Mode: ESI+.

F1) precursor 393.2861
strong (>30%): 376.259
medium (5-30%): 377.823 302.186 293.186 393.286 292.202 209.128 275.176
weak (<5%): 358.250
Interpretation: Fragments: 376.259 C21H34N3O3+, 293.186 C16H25N2O3+. The ion is C21H37N4O3+. Likely class: Benzene and substituted derivatives. Estimated probability 0.97. Eluted at 0.5 min.

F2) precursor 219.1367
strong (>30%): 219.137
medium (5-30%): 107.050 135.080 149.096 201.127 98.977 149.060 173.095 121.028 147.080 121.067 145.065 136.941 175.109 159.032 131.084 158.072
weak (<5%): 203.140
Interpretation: The ion is C14H19O2+. Estimated probability 0.99. Eluted at 0.7 min.

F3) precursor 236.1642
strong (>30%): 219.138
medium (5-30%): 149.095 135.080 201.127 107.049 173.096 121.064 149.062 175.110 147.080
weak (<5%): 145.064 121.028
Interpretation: Fragments: 219.138 C14H19O2+, 201.127 C14H17O+, 149.095 C10H13O+, 135.080 C9H11O+. The ion is C14H22NO2+. Estimated probability 0.99. Eluted at 0.7 min.

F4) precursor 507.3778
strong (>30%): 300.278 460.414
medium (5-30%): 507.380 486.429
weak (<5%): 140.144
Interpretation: No annotation. Eluted at 0.8 min.

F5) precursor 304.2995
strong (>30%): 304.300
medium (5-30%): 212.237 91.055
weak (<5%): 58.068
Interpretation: Main product ions: 212.237 C14H30N+, 91.055 C7H7+. The ion is C21H38N+. Likely class: Benzene and substituted derivatives. Estimated probability 1.00. Eluted at 1.0 min.

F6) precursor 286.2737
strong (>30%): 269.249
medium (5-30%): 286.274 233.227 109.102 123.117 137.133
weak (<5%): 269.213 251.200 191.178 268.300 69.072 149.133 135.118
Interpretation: The ion is C17H36NO2+. Estimated probability 1.00. Eluted at 1.1 min.

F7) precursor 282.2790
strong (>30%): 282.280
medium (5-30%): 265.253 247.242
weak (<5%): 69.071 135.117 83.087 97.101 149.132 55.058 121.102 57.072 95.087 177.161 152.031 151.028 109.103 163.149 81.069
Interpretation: Fragment formulas: 265.253 C18H33O+, 247.242 C18H31+, 135.117 C10H15+. The ion is C18H36NO+. Likely class: Fatty Acyls. Estimated probability 1.00. Eluted at 2.7 min.

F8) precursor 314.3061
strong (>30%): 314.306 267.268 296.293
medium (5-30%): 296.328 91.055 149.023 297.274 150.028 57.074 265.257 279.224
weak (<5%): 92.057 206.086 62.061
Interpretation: Peaks explained: 296.293 C19H38NO+, 267.268 C18H35O+. Likely formula C19H39NO2 ([M+H]+, ion C19H40NO2+). Estimated probability 0.92. Eluted at 3.1 min.

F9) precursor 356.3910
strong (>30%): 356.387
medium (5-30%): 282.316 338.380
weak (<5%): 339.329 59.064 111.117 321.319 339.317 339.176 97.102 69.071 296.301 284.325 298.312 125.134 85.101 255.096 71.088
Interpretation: Main product ions: 338.380 C23H48N+, 282.316 C19H40N+, 111.117 C8H15+. Likely formula C23H49NO ([M+H]+, ion C23H50NO+). Estimated probability 0.93. Eluted at 3.1 min.

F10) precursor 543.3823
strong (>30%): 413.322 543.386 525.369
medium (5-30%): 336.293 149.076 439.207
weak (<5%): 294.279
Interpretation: Fragments: 525.369 C29H53N2O4S+, 294.279 C19H36NO+. Likely formula C29H54N2O5S ([M+H]+, ion C29H55N2O5S+). Likely class: Fatty Acyls. Estimated probability 0.95. Eluted at 3.3 min.
Ranked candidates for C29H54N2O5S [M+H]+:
- CCCCCCCCC=CCCCCCCCC(=O)SCCNC(=O)CCNC(=O)C(O)C(C)(C)CO (in silico) 0.17
- other 0.83

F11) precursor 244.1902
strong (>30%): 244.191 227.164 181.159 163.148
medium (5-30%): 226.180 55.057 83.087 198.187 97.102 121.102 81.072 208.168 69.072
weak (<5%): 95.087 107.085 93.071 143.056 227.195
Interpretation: Fragments: 227.164 C13H23O3+, 226.180 C13H24NO2+, 181.159 C12H21O+, 163.148 C12H19+, 97.102 C7H13+, 83.087 C6H11+. The ion is C13H26NO3+. Likely class: Fatty Acyls. Estimated probability 1.00. Eluted at 3.3 min.

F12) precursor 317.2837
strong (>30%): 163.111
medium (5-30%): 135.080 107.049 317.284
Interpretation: Peaks explained: 163.111 C11H15O+, 135.080 C9H11O+, 107.049 C7H7O+. Ion formula probably C22H37O+. Estimated probability 0.75. Eluted at 3.3 min.

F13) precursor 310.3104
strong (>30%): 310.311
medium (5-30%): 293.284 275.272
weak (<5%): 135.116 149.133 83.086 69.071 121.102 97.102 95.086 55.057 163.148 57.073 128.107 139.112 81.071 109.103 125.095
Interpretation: Fragments: 293.284 C20H37O+, 275.272 C20H35+. The ion is C20H40NO+. Estimated probability 0.99. Eluted at 3.6 min.

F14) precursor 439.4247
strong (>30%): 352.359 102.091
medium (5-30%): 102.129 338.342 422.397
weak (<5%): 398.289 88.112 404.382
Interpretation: Peaks explained: 352.359 C23H46NO+, 338.342 C22H44NO+, 102.129 C6H16N+, 102.091 C5H12NO+. Ion formula probably C27H55N2O2+. Estimated probability 0.54. Eluted at 4.5 min.

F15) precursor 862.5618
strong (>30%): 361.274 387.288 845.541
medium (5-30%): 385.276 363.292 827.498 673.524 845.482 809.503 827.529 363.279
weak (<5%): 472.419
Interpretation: Fragments: 387.288 C25H39O3+, 361.274 C23H37O3+. The ion is C48H81NO10P+. Likely class: Glycerophospholipids. Estimated probability 0.98. Eluted at 5.1 min.

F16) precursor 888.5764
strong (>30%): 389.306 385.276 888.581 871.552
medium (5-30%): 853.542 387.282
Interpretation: Fragments: 871.552 C50H80O10P+, 853.542 C50H78O9P+, 389.306 C25H41O3+. The ion is C50H83NO10P+. Likely class: Glycerophospholipids. Estimated probability 0.99. Eluted at 5.1 min.

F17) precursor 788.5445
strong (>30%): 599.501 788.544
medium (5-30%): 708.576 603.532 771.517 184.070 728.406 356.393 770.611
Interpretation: Main product ions: 708.576 C42H78NO7+, 603.532 C39H71O4+, 599.501 C39H67O4+. The ion is C42H79NO10P+. Likely class: Glycerophospholipids. Estimated probability 0.93. Eluted at 5.2 min.

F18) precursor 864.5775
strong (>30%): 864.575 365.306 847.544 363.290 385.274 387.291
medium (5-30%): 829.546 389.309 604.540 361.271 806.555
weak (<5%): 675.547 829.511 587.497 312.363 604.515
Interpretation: Fragment formulas: 847.544 C48H80O10P+, 365.306 C23H41O3+. The ion is C48H83NO10P+. Likely class: Glycerophospholipids. Estimated probability 0.91. Eluted at 5.3 min.

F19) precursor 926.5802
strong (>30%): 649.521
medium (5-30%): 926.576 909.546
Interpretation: Likely formula C49H81O13P ([M+NH4]+, ion C49H85NO13P+). Likely class: Glycerophospholipids. Estimated probability 1.00. Eluted at 5.3 min.

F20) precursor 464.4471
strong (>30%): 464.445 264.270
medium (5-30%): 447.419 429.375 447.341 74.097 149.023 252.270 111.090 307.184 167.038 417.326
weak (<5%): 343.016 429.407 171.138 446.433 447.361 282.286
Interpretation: Assigned ions: 447.419 C30H55O2+, 264.270 C18H34N+. Precursor ion composition C30H58NO2+; no structure assigned. Eluted at 5.5 min.

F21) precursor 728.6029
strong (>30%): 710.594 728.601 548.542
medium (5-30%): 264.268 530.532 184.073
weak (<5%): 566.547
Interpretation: Main product ions: 710.594 C42H80NO7+, 548.542 C36H70NO2+, 530.532 C36H68NO+, 264.268 C18H34N+. The ion is C42H82NO8+. Likely class: Sphingolipids. Estimated probability 1.00. Eluted at 5.6 min.

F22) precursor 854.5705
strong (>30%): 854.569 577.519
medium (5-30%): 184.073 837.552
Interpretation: Assigned ions: 837.552 C43H82O13P+, 577.519 C37H69O4+, 184.073 C5H15NO4P+. Precursor ion composition C43H85NO13P+; no structure assigned. Eluted at 5.8 min.

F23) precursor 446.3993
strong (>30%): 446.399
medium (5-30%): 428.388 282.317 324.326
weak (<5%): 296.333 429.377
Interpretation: Fragment formulas: 428.388 C29H50NO+, 282.317 C19H40N+. The ion is C29H52NO2+. Estimated probability 0.99. Eluted at 5.8 min.

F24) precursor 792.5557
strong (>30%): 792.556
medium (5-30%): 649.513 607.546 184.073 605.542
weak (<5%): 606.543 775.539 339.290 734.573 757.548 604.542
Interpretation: Peaks explained: 606.543 C38H72NO4+, 339.290 C21H39O3+, 184.073 C5H15NO4P+. Formula only (level 4): ion C45H79NO8P+; adduct uncertain. Eluted at 5.8 min.

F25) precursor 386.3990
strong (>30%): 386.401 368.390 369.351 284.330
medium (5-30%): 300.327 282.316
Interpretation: Fragments: 368.390 C24H50NO+, 300.327 C19H42NO+, 284.330 C19H42N+, 282.316 C19H40N+. The ion is C24H52NO2+. Estimated probability 0.99. Eluted at 6.0 min.

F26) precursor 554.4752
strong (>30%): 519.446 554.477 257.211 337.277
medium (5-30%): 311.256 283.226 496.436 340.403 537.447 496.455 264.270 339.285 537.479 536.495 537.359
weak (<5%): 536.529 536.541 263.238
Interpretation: Fragments: 496.436 C30H58NO4+, 283.226 C17H31O3+, 264.270 C18H34N+, 263.238 C18H31O+, 257.211 C15H29O3+. Lipid: DG 30:2 (C33H60O5, [M+NH4]+). Eluted at 6.4 min.

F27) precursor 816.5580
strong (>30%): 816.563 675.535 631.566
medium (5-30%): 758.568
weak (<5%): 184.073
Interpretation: Level 3: PE 42:8 | C47H78NO8P | [M+H]+. Eluted at 6.5 min.

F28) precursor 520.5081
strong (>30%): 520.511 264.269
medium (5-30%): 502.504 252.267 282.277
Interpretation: Fragments: 264.269 C18H34N+, 252.267 C17H34N+. The ion is C34H66NO2+. Likely class: Sphingolipids. Estimated probability 1.00. Eluted at 6.9 min.

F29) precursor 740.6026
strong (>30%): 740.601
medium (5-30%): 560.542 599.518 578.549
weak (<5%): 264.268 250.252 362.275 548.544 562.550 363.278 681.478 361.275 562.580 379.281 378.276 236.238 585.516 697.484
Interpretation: [M+H]+ of HexCer 37:2;O2, C43H81NO8 (rule-based lipid annotation). Eluted at 6.9 min.

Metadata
Source: Mus musculus
Study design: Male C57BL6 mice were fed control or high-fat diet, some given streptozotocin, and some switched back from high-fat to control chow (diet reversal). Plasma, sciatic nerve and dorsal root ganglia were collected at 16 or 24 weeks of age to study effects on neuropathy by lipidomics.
Material: dorsal root ganglia
Treatment: control diet
Time: 24 weeks of age
Strain: C57BL/6
Project: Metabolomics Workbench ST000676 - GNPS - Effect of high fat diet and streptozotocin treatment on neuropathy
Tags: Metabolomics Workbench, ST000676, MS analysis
